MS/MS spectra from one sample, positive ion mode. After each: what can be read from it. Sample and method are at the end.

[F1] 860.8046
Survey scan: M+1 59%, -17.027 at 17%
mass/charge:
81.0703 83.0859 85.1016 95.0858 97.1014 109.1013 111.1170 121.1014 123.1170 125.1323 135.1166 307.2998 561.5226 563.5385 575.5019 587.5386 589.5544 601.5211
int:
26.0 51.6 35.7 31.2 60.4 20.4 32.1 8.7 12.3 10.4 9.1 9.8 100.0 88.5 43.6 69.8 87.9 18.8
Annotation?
Ion formula probably C55H106NO5+. Eluted at 17.8 min. CE 25.

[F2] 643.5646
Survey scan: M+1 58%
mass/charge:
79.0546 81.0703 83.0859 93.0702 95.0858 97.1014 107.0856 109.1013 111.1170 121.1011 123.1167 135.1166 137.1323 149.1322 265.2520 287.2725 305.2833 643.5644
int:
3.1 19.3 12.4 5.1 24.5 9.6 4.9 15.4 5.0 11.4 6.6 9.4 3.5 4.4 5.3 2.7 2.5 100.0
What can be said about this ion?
The ion is C42H75O4+. Class: Glycerolipids. Confidence 0.96. Eluted at 17.8 min. CE 25.

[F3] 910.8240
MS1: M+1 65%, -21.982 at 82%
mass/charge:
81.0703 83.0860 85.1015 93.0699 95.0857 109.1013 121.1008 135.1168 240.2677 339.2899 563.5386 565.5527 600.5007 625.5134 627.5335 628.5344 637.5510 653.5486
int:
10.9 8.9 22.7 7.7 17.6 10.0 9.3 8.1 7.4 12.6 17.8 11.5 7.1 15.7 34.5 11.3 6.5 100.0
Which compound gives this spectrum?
Ion C59H108NO5+, likely [M+NH4]+ of C59H104O5; structure open. Class: Glycerolipids. Confidence 0.92. Eluted at 17.8 min. CE 25.

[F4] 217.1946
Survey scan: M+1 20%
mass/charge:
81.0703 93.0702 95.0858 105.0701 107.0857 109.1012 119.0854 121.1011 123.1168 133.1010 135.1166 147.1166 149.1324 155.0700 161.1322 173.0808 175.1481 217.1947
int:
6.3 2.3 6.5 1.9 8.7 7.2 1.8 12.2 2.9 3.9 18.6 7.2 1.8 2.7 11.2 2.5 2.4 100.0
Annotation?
The ion is C16H25+. Confidence 1.00. Eluted at 17.8 min. CE 25.

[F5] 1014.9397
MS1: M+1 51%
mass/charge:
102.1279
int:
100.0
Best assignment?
The ion is C65H124NO6+. Confidence 0.91. Eluted at 17.8 min. CE 25.

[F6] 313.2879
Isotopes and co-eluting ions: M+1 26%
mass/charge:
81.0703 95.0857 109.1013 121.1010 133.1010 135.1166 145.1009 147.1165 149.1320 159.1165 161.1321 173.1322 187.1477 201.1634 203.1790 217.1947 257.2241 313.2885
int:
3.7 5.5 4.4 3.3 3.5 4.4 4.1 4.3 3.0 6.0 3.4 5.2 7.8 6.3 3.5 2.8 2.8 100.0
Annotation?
The ion is C23H37+. Confidence 0.90. Eluted at 17.8 min. CE 25.

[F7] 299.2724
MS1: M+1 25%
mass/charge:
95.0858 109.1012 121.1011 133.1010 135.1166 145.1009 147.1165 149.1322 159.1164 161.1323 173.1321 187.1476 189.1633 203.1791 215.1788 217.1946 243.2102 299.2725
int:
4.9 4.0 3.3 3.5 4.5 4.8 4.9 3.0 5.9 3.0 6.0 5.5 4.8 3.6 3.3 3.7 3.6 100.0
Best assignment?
The ion is C22H35+. Confidence 0.98. Eluted at 17.8 min. CE 25.

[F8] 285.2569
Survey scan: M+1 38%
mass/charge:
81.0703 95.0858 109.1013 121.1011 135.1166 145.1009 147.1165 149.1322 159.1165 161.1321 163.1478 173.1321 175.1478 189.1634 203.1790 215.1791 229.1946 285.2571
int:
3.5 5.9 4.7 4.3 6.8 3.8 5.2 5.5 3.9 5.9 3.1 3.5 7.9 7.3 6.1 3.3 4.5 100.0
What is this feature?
The ion is C21H33+. Confidence 1.00. Eluted at 17.8 min. CE 25.

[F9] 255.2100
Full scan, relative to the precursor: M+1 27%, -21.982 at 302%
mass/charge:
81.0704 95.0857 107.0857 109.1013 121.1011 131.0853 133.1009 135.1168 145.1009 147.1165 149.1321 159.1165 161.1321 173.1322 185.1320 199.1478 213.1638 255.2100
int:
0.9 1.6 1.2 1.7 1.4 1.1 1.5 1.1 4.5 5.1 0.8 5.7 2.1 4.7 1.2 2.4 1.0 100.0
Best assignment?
The ion is C19H27+. Class: Steroids and steroid derivatives. Confidence 1.00. Eluted at 17.8 min. CE 25.

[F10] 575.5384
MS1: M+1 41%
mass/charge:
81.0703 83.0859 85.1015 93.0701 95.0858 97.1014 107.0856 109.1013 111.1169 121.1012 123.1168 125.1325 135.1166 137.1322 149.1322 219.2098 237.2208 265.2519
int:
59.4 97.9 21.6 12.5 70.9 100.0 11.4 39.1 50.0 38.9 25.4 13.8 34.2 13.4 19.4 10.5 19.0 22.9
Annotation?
Ion formula probably C38H71O3+. Confidence 0.52. Eluted at 17.9 min. CE 25.

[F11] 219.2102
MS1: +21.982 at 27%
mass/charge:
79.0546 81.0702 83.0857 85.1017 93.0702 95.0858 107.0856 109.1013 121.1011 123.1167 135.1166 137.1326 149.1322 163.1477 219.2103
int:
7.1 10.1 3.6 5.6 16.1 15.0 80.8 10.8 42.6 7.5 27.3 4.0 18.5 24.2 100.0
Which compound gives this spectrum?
The ion is C16H27+. Confidence 1.00. Eluted at 17.9 min. CE 25.

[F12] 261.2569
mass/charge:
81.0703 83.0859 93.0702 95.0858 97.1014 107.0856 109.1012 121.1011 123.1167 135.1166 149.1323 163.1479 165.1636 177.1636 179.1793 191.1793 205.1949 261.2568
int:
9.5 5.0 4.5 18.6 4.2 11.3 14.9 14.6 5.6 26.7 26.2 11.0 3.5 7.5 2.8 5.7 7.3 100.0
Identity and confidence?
The ion is C19H33+. Class: Unsaturated hydrocarbons. Confidence 1.00. Eluted at 17.9 min. CE 25.

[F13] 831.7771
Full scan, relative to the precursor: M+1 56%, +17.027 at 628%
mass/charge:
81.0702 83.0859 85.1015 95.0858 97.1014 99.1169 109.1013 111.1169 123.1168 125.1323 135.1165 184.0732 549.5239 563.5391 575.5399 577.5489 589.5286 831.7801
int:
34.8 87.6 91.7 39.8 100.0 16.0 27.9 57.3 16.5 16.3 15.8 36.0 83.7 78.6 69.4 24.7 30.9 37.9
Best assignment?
Level 4: C54H102O5 | [M+H]+. Eluted at 17.9 min. CE 25.

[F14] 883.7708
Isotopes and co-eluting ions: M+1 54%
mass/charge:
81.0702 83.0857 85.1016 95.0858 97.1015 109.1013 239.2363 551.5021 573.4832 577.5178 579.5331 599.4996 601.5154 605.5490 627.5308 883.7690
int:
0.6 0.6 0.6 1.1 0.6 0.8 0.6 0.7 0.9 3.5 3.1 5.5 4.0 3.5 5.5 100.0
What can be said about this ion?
Ion C55H104NaO6+, likely [M+Na]+ of C55H104O6; structure open. Class: Glycerolipids. Confidence 0.95. Eluted at 17.9 min. CE 25.

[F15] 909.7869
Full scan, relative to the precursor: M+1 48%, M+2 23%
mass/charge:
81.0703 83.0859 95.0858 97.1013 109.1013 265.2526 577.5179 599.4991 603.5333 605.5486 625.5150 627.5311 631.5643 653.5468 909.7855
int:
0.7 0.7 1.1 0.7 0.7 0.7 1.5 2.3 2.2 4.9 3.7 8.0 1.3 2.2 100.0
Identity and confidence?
Ion C57H106NaO6+, likely [M+Na]+ of C57H106O6; structure open. Class: Glycerolipids. Confidence 0.91. Eluted at 17.9 min. CE 25.

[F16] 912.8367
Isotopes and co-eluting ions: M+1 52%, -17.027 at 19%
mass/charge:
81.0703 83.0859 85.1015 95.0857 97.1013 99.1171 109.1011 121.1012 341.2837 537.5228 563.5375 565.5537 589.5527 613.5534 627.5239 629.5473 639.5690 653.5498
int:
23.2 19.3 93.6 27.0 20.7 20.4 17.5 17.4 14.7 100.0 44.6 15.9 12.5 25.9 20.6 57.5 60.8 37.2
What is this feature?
The ion is C59H110NO5+. Class: Glycerolipids. Confidence 0.93. Eluted at 17.9 min. CE 25.

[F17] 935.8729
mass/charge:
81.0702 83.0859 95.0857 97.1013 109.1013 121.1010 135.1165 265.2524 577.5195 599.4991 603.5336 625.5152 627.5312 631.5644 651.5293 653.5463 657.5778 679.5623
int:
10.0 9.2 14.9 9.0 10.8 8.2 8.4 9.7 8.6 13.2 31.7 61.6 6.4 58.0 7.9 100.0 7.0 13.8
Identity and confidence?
The ion is C58H115N2O6+. This ion alone may not settle the call. Confidence 0.95. Eluted at 17.9 min. CE 25.

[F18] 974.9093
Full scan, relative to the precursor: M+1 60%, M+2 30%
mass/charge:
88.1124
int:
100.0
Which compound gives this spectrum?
The ion is C62H120NO6+. Class: Glycerolipids. Confidence 0.92. Eluted at 17.9 min. CE 25.

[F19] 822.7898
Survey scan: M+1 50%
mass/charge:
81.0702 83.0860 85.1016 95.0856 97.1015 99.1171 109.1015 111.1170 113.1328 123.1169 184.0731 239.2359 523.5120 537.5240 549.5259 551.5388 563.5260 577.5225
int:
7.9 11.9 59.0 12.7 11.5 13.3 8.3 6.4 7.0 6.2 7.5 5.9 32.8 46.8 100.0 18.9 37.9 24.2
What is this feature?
The ion is C52H104NO5+. Class: Glycerolipids. Confidence 0.97. Eluted at 17.9 min. CE 25.

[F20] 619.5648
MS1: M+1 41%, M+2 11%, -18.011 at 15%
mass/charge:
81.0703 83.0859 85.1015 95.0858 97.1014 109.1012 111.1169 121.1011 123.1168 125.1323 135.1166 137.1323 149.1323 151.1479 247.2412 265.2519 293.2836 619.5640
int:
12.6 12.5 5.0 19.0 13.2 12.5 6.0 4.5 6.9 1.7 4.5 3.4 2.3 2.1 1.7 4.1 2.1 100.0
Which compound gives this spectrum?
The ion is C40H75O4+. Class: Glycerolipids. Confidence 0.92. Eluted at 17.9 min. CE 25.

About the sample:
Organism or sample type: Homo sapiens
MS platform: ABI Sciex 6600 TripleTOF
Genotype: circLARP2 knockout
Material: Cultured cells
Strain: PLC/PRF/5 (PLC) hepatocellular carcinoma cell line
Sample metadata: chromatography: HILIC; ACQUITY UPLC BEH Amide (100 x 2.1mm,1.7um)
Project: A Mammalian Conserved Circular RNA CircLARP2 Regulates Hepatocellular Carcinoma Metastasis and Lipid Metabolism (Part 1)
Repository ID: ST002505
